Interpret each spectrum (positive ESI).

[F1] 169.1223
strong (>30%): 109.1013 [C8H13+ loss of C2H4O2]
medium (5-30%): 133.1013 [C10H13+ loss of 2 H2O] 123.1169 [C9H15+ loss of CH2O2] 151.1119 [C10H15O+ loss of H2O] 107.0856 [C8H11+ loss of C2H6O2] 67.0546 [C5H7+ loss of C5H10O2] 70.0656 81.0701 [C6H9+ loss of C4H8O2] 169.1218 [precursor] 105.0703 [C8H9+ loss of C2H8O2] 109.0648 [C7H9O+ loss of C3H8O]
weak (<5%): 91.0543 [C7H7+ loss of C3H10O2]
ID: Putatively 3-hydroxy-4-decenoic acid (C10H18O3, [M+H-H2O]+): CCCCCC=CC(O)CC(=O)O Shorthand FA 10:1;O. Observed at 5.1 min.

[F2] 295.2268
strong (>30%): 277.2165 [C18H29O2+ loss of H2O] 121.1013 [C9H13+ loss of C9H18O3] 135.1170 [C10H15+ loss of C8H16O3] 295.2274 [precursor] 147.1171 [C11H15+ loss of C7H16O3]
medium (5-30%): 81.0701 [C6H9+] 151.1119 [C10H15O+ loss of C8H16O2] 95.0857 [C7H11+] 259.2059 [C18H27O+ loss of 2 H2O] 83.0858 [C6H11+] 67.0547 [C5H7+] 93.0700 [C7H9+] 165.1275 [C11H17O+ loss of C7H14O2] 107.0857 [C8H11+ loss of C10H20O3] 149.1328 [C11H17+ loss of C7H14O3] 133.1014 [C10H13+ loss of C8H18O3] 277.0695 161.1327 [C12H17+ loss of C6H14O3] 79.0545 [C6H7+] 119.0858 [C9H11+ loss of C9H20O3] 241.1954 [C18H25+ loss of 3 H2O] 109.1013 [C8H13+ loss of C10H18O3]
ID: Composition C18H31O3+; not identified further. Confidence 1.00. Observed at 5.0 min.

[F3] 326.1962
strong (>30%): 130.0501 [C5H8NO3+ loss of C12H20O2] 148.0607 [C5H10NO4+ loss of C12H18O] 84.0446 [C4H6NO+] 102.0551 [C4H8NO2+]
medium (5-30%): 95.0857 [C7H11+] 81.0702 [C6H9+] 67.0547 [C5H7+] 179.1431 [C12H19O+ loss of C5H9NO4] 326.1971 [precursor] 161.1328 [C12H17+ loss of C5H11NO5] 109.1014 [C8H13+]
weak (<5%): 119.0860 [C9H11+]
ID: Level 3: related to the [M+H-H2O]+ ion of 3-hydroxylauroyl glutamic acid, CCCCCCCCCC(O)CC(=O)NC(CCC(=O)O)C(=O)O, with -H2 (-2.0157 Da). Ion formula C17H28NO5+. Observed at 5.1 min.

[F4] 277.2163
strong (>30%): 277.2166 [precursor] 121.1013 [C9H13+ loss of C9H16O2] 135.1170 [C10H15+ loss of C8H14O2] 93.0700 [C7H9+ loss of C11H20O2]
medium (5-30%): 107.0856 [C8H11+ loss of C10H18O2] 81.0702 [C6H9+ loss of C12H20O2] 67.0546 [C5H7+] 79.0545 [C6H7+ loss of C12H22O2] 95.0856 [C7H11+ loss of C11H18O2] 149.1327 [C11H17+ loss of C7H12O2] 259.2062 [C18H27O+ loss of H2O] 133.1013 [C10H13+ loss of C8H16O2] 147.1169 [C11H15+ loss of C7H14O2] 83.0858 [C6H11+ loss of C12H18O2] 159.1172 [C12H15+ loss of C6H14O2] 109.1013 [C8H13+ loss of C10H16O2] 91.0543 [C7H7+ loss of C11H22O2] 195.1383 [C12H19O2+ loss of C6H10]
weak (<5%): 177.1277 [C12H17O+ loss of C6H12O] 119.0857 [C9H11+ loss of C9H18O2] 163.1120 [C11H15O+ loss of C7H14O] 181.1224 [C11H17O2+ loss of C7H12]
ID: Composition C18H29O2+; not identified further. Confidence 1.00. Observed at 5.0 min.

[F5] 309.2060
strong (>30%): 273.1852 [C18H25O2+ loss of 2 H2O] 309.2056 [precursor] 291.1953 [C18H27O3+ loss of H2O] 291.0955 255.1746 [C18H23O+ loss of 3 H2O] 81.0702 [C6H9+]
medium (5-30%): 95.0857 [C7H11+] 175.1121 [C12H15O+ loss of C6H14O3] 263.1007 135.1168 [C10H15+ loss of C8H14O4] 147.1169 [C11H15+ loss of C7H14O4] 93.0699 [C7H9+] 171.1170 133.1008 [C10H13+ loss of C8H16O4] 145.1012 [C11H13+ loss of C7H16O4] 137.0598 [C8H9O2+ loss of C10H20O2] 193.1222 [C12H17O2+ loss of C6H12O2] 121.1013 [C9H13+ loss of C9H16O4] 161.0964 [C11H13O+ loss of C7H16O3] 107.0857 [C8H11+] 237.1640 [C18H21+ loss of H8O4] 163.1117 [C11H15O+ loss of C7H14O3]
ID: Composition C18H29O4+; not identified further. Confidence 1.00. Observed at 5.1 min.

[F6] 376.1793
strong (>30%): 122.0271 [C3H8NO2S+] 164.0377 [C5H10NO3S+]
medium (5-30%): 177.1277 [C12H17O+ loss of C5H13NO5S] 149.1327 [C11H17+] 316.1579 [C15H26NO4S+ loss of C2H4O2] 109.1015 [C8H13+] 118.0321 [C4H8NOS+] 70.0655 [C4H8N+] 146.0277 [C5H8NO2S+] 76.0221 [C2H6NS+] 93.0704 [C7H9+] 81.0704 [C6H9+] 135.1180 [C10H15+] 270.1547 107.0859 [C8H11+] 195.1385 [C12H19O2+ loss of C5H11NO4S] 120.0814 [C8H10N+]
weak (<5%): 233.1306 67.0547 [C5H7+] 159.1177 [C12H15+]
ID: Likely formula C17H29NO6S ([M+H]+, ion C17H30NO6S+). Confidence 0.95. Observed at 5.0 min.
Ranked candidates for C17H29NO6S [M+H]+: CC(=O)NC(CSC1CC(=O)OC1CCCCCCC(C)O)C(=O)O (in silico) 0.12; other 0.88

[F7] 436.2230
strong (>30%): 188.1435 [C13H18N+] 323.1395 [C19H19N2O3+ loss of C6H11NO] 86.0966 [C5H12N+]
medium (5-30%): 105.0700 [C8H9+] 132.0809 [C9H10N+] 277.1339 [C18H17N2O+ loss of C7H13NO3] 436.2238 [precursor] 305.1284 [C19H17N2O2+ loss of C6H13NO2] 260.1065 [C18H14NO+ loss of C7H16N2O3] 203.0818 [C11H11N2O2+] 236.1070 [C16H14NO+] 120.0807 [C8H10N+] 130.0651 [C9H8N+] 244.1127 [C18H14N+ loss of C7H16N2O4] 186.0795 158.0596 [C10H8NO+] 261.1391 [C18H17N2+ loss of C7H13NO4] 175.0872 [C10H11N2O+] 178.0868 [C10H12NO2+]
weak (<5%): 418.2130 [C25H28N3O3+ loss of H2O] 231.1497 [C14H19N2O+] 91.0543 [C7H7+]
ID: Ion C25H30N3O4+; neutral C25H29N3O4, RDBE 13; structure open. Observed at 5.0 min.

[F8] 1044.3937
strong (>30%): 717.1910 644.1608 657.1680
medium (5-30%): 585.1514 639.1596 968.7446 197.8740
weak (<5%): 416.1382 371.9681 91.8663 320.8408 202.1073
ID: Not annotated. Observed at 5.1 min.

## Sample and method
Organism listed for the study: Bacteria
Acquired on: Q Exactive
Strain: JB182
Title: Cheese culture extracts 20190516
Keywords: cheese, bacteria, siderophore
